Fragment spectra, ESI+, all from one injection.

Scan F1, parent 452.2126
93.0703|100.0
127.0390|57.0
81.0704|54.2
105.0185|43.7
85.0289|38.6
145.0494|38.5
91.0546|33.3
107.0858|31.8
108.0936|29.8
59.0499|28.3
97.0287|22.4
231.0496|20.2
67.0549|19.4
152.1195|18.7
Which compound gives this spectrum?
C19H34NO11+; most likely C19H30O11 as [M+NH4]+. No structure assigned. Elutes at 300 s.

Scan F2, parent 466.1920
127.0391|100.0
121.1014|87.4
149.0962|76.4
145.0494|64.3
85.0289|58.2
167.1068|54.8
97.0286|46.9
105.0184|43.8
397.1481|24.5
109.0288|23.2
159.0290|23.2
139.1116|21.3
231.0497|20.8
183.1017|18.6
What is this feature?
C19H32NO12+; most likely C19H28O12 as [M+NH4]+. No structure assigned. Elutes at 301 s.

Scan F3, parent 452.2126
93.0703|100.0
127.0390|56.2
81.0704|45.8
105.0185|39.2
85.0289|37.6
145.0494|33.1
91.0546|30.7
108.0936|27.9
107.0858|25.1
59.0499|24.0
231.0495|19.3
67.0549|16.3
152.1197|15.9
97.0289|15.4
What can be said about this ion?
C19H34NO11+; most likely C19H30O11 as [M+NH4]+. No structure assigned. Elutes at 302 s.

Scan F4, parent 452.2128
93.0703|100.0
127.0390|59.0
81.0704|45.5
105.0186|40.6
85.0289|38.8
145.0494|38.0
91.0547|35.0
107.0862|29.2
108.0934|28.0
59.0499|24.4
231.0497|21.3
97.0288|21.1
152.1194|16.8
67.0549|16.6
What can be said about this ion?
C19H34NO11+; most likely C19H30O11 as [M+NH4]+. No structure assigned. Elutes at 303 s.

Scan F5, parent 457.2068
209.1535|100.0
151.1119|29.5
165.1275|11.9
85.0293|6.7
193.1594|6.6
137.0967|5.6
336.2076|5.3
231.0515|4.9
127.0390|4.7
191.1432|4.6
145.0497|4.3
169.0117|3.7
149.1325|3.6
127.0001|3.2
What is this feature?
C22H33O10+; most likely C22H32O10 as [M+H]+. No structure assigned. Elutes at 303 s.
Possible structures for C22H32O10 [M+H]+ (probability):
CC1=CC(=O)CC(C)(C)C1C=CC(C)OC1OC(COC(=O)CC(=O)O)C(O)C(O)C1O (in silico) (15%)
not listed (85%)

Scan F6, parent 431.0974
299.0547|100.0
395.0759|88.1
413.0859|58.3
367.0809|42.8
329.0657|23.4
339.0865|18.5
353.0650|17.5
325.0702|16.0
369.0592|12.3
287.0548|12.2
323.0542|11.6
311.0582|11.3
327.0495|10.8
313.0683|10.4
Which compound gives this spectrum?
The ion is C21H19O10+. May be an in-source fragment. Elutes at 304 s.

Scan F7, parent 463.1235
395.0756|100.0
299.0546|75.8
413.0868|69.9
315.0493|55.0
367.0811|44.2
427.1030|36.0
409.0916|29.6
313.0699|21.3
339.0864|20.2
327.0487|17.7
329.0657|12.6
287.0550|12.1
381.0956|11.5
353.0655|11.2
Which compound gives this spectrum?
The ion is C22H23O11+. Elutes at 304 s.

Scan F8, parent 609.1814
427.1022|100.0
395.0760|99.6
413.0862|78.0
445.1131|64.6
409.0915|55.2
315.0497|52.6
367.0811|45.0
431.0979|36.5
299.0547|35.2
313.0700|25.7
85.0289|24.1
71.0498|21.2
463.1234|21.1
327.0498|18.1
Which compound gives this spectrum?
C28H33O15+; most likely C28H32O15 as [M+H]+. No structure assigned. Elutes at 305 s.

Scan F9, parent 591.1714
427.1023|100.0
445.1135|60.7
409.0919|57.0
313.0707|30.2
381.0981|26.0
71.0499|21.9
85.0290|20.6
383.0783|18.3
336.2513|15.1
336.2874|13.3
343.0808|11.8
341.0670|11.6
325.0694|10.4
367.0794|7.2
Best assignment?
C28H31O14+; most likely C28H30O14 as [M+H]+. No structure assigned. Elutes at 307 s.
Possible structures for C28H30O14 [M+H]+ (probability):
COc1cc(-c2cc(=O)c3c(O)c(C4OC(C)C(O)C(=O)C4OC4OC(C)C(O)C(O)C4O)c(O)cc3o2)ccc1O (in silico) (12%)
not listed (88%)

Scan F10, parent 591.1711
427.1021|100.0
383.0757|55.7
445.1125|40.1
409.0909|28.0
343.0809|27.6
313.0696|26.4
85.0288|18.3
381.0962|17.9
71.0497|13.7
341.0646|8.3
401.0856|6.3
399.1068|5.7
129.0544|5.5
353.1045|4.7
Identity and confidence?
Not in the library, but it fragments like a known compound (CC1OC(c2c(O)cc3oc(-c4ccc(O)cc4)cc(=O)c3c2O)C(OC2OC(C)C(O)C(O)C2O)C(O)C1=O) offset by +30.0106 = +CH2O. (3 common, 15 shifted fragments) So [M+H]+ of C28H30O14. The formula is firmer than the structure. Elutes at 308 s.

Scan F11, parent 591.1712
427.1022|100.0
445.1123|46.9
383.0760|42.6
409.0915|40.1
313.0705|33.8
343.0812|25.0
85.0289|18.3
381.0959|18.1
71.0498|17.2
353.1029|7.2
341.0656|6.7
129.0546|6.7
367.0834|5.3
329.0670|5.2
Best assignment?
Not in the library, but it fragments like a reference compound (CC1OC(c2c(O)cc3oc(-c4ccc(O)cc4)cc(=O)c3c2O)C(OC2OC(C)C(O)C(O)C2O)C(O)C1=O) offset by +30.0106 = +CH2O. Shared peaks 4, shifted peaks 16. Formula C28H30O14, [M+H]+. The formula is firmer than the structure. Elutes at 309 s.

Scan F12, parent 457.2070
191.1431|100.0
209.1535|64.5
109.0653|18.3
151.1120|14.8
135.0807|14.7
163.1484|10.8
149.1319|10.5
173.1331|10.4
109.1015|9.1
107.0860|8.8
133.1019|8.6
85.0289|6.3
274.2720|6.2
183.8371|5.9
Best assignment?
C22H33O10+; most likely C22H32O10 as [M+H]+. No structure assigned. Elutes at 309 s.
Possible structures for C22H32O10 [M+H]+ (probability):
CC1=CC(=O)CC(C)(C)C1C=CC(C)OC1OC(COC(=O)CC(=O)O)C(O)C(O)C1O (in silico) (14%)
not listed (86%)

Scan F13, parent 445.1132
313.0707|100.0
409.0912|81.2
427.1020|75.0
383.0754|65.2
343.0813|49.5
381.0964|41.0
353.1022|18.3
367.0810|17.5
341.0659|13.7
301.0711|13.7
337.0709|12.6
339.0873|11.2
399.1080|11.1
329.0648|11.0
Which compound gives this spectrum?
The ion is C22H21O10+. Class: Flavonoids. Elutes at 309 s.

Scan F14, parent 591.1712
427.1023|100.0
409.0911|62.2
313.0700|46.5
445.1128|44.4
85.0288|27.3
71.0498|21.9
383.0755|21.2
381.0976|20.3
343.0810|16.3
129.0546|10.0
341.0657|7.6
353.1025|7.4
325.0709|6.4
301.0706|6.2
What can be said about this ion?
C28H31O14+; most likely C28H30O14 as [M+H]+. No structure assigned. Elutes at 310 s.
Possible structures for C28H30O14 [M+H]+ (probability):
COc1cc(-c2cc(=O)c3c(O)c(C4OC(C)C(O)C(=O)C4OC4OC(C)C(O)C(O)C4O)c(O)cc3o2)ccc1O (in silico) (12%)
not listed (88%)

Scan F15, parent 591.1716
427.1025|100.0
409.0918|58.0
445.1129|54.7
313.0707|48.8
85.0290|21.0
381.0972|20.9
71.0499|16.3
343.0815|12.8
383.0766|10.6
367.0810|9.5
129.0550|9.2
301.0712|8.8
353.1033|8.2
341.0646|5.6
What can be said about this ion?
C28H31O14+; most likely C28H30O14 as [M+H]+. No structure assigned. Elutes at 311 s.
Possible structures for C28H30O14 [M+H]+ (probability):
COc1cc(-c2cc(=O)c3c(O)c(C4OC(C)C(O)C(=O)C4OC4OC(C)C(O)C(O)C4O)c(O)cc3o2)ccc1O (in silico) (12%)
not listed (88%)

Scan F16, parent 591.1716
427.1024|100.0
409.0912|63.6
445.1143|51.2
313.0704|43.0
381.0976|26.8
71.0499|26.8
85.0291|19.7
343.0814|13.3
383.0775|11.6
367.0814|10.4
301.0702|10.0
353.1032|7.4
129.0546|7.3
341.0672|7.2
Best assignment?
C28H31O14+; most likely C28H30O14 as [M+H]+. No structure assigned. Elutes at 311 s.
Possible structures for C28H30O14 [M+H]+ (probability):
COc1cc(-c2cc(=O)c3c(O)c(C4OC(C)C(O)C(=O)C4OC4OC(C)C(O)C(O)C4O)c(O)cc3o2)ccc1O (in silico) (12%)
not listed (88%)

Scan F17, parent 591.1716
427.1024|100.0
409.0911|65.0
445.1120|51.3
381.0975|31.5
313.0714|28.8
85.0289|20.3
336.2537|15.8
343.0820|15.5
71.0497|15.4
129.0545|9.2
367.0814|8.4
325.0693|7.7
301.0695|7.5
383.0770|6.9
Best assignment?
C28H31O14+; most likely C28H30O14 as [M+H]+. No structure assigned. Elutes at 312 s.
Possible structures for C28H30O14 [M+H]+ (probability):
COc1cc(-c2cc(=O)c3c(O)c(C4OC(C)C(O)C(=O)C4OC4OC(C)C(O)C(O)C4O)c(O)cc3o2)ccc1O (in silico) (12%)
not listed (88%)

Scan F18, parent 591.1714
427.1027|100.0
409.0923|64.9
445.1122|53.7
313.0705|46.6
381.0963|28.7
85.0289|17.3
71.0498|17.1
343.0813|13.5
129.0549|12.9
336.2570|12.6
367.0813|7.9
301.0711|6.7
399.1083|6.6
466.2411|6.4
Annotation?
C28H31O14+; most likely C28H30O14 as [M+H]+. No structure assigned. Class: Flavonoids. Elutes at 313 s.
Possible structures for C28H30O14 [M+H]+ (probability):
COc1cc(-c2cc(=O)c3c(O)c(C4OC(C)C(O)C(=O)C4OC4OC(C)C(O)C(O)C4O)c(O)cc3o2)ccc1O (in silico) (12%)
not listed (88%)

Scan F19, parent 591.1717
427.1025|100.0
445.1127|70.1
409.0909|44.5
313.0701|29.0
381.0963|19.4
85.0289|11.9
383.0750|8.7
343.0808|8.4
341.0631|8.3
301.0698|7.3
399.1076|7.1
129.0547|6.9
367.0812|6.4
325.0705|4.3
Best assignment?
C28H31O14+; most likely C28H30O14 as [M+H]+. No structure assigned. Elutes at 314 s.
Possible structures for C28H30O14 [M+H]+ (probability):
COc1cc(-c2cc(=O)c3c(O)c(C4OC(C)C(O)C(=O)C4OC4OC(C)C(O)C(O)C4O)c(O)cc3o2)ccc1O (in silico) (12%)
not listed (88%)

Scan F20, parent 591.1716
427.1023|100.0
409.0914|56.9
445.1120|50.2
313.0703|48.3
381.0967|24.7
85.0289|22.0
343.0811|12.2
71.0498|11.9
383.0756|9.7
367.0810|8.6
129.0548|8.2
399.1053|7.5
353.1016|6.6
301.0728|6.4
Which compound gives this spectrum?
Level 3: related to the [M+H]+ ion of a known compound, CC1OC(c2c(O)cc3oc(-c4ccc(O)cc4)cc(=O)c3c2O)C(OC2OC(C)C(O)C(O)C2O)C(O)C1=O, with +CH2O (+30.0106 Da). 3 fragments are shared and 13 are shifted. Ion C28H31O14+, neutral C28H30O14. The formula is firmer than the structure. Elutes at 315 s.

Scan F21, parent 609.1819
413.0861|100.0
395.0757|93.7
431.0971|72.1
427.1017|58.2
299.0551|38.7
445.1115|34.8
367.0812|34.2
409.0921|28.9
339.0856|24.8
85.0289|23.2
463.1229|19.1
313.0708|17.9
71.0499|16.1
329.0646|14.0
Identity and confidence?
C28H33O15+; most likely C28H32O15 as [M+H]+. No structure assigned. Elutes at 315 s.

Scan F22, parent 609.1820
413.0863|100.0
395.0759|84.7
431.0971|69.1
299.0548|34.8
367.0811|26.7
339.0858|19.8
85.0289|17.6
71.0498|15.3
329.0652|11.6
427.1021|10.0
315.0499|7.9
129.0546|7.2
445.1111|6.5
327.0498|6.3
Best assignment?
C28H33O15+; most likely C28H32O15 as [M+H]+. No structure assigned. Class: Flavonoids. Elutes at 316 s.

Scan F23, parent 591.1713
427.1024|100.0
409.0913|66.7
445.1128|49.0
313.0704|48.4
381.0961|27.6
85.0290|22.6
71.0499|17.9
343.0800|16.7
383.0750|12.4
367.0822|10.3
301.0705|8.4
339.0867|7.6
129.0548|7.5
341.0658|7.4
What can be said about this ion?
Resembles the [M+H]+ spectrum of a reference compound (CC1OC(c2c(O)cc3oc(-c4ccc(O)cc4)cc(=O)c3c2O)C(OC2OC(C)C(O)C(O)C2O)C(O)C1=O, m/z 561.1603); the precursor differs by +CH2O. (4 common, 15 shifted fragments) Likely C28H30O14, observed as [M+H]+. The link is tentative. Elutes at 316 s.

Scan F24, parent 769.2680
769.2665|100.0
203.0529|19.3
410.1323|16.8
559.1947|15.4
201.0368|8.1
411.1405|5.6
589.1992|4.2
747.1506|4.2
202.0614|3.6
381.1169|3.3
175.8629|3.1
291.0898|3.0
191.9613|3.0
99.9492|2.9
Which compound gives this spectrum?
C37H46NaO16+; most likely C37H46O16 as [M+Na]+. No structure assigned. Elutes at 316 s.

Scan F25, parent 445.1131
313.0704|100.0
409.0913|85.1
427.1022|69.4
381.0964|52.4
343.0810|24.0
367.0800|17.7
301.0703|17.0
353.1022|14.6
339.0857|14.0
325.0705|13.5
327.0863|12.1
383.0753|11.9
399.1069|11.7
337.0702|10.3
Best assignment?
The ion is C22H21O10+. Class: Flavonoids. Elutes at 317 s.

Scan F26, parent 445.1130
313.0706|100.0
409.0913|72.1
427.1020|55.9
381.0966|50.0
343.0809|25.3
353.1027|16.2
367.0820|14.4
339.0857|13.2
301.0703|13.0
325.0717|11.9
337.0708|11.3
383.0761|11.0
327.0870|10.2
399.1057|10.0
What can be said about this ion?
The ion is C22H21O10+. Elutes at 317 s.

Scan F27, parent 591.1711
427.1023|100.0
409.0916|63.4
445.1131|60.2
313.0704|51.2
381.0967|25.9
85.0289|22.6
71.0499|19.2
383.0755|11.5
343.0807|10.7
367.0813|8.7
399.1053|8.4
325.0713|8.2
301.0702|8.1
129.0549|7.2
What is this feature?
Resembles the [M+H]+ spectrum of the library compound (CC1OC(c2c(O)cc3oc(-c4ccc(O)cc4)cc(=O)c3c2O)C(OC2OC(C)C(O)C(O)C2O)C(O)C1=O, m/z 561.1603); the precursor differs by +CH2O. (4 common, 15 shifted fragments) That gives C28H30O14 ([M+H]+). The formula is firmer than the structure. Elutes at 318 s.

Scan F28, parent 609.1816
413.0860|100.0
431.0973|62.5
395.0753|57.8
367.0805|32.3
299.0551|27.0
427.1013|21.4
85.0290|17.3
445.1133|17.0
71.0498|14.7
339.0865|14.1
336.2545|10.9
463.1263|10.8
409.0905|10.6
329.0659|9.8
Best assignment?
C28H33O15+; most likely C28H32O15 as [M+H]+. No structure assigned. Elutes at 318 s.

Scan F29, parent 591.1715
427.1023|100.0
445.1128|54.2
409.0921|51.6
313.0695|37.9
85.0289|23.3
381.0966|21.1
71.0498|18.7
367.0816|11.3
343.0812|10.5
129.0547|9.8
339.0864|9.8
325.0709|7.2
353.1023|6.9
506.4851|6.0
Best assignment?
C28H31O14+; most likely C28H30O14 as [M+H]+. No structure assigned. Class: Flavonoids. Elutes at 318 s.
Possible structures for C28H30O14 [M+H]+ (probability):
COc1cc(-c2cc(=O)c3c(O)c(C4OC(C)C(O)C(=O)C4OC4OC(C)C(O)C(O)C4O)c(O)cc3o2)ccc1O (in silico) (12%)
not listed (88%)

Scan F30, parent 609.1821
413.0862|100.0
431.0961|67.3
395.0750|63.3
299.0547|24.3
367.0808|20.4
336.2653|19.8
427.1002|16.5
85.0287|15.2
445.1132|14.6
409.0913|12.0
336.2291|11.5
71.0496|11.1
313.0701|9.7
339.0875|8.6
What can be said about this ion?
C28H33O15+; most likely C28H32O15 as [M+H]+. No structure assigned. Class: Flavonoids. Elutes at 319 s.

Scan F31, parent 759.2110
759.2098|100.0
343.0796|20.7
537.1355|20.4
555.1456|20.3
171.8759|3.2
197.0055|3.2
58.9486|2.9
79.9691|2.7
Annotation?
The ion is C34H40NaO18+. Elutes at 322 s.
Possible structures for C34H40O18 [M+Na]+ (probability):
COc1cc(C=CC(=O)OCC2OC(CO)(OC3OC(COC(C)=O)C(O)C(O)C3O)C(OC(=O)C=Cc3ccc(O)c(OC)c3)C2O)ccc1O (5%)
Smilaside b, COc1cc(C=CC(=O)OCC2OC(CO)(OC3OC(CO)C(O)C(O)C3OC(C)=O)C(OC(=O)C=Cc3ccc(O)c(OC)c3)C2O)ccc1O (5%)
COc1cc(C2C3C(=O)OCC4(OC5OC(COC(C)=O)C(O)C(O)C5O)OC(CO)C(O)C4OC(=O)C3C2c2ccc(O)c(OC)c2)ccc1O (3%)
COc1cc(C=CC(=O)OCC2(OC3OC(CO)C(O)C(O)C3OC(C)=O)OC(CO)C(O)C2OC(=O)C=Cc2ccc(O)c(OC)c2)ccc1O (3%)
not listed (84%)

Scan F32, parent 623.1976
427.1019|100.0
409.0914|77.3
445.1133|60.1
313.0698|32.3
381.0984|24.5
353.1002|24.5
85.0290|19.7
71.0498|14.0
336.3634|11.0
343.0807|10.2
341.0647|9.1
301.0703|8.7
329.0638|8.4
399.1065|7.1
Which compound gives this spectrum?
C29H35O15+; most likely C29H34O15 as [M+H]+. No structure assigned. Class: Flavonoids. Elutes at 341 s.

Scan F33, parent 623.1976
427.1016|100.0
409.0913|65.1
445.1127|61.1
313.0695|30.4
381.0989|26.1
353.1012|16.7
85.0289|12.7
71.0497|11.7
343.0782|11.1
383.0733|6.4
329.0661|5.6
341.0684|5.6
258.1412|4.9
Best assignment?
C29H35O15+; most likely C29H34O15 as [M+H]+. No structure assigned. Elutes at 341 s.

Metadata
Organism: Cymbopogon citratus
Mass spectrometer: Orbitrap Fusion
Study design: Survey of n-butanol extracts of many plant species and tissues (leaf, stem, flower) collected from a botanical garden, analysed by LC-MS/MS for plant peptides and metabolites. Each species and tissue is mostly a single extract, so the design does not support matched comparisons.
Setting: botanical garden, adult live plants
Material: leaf
Dataset: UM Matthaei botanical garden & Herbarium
Tags: Plant peptides
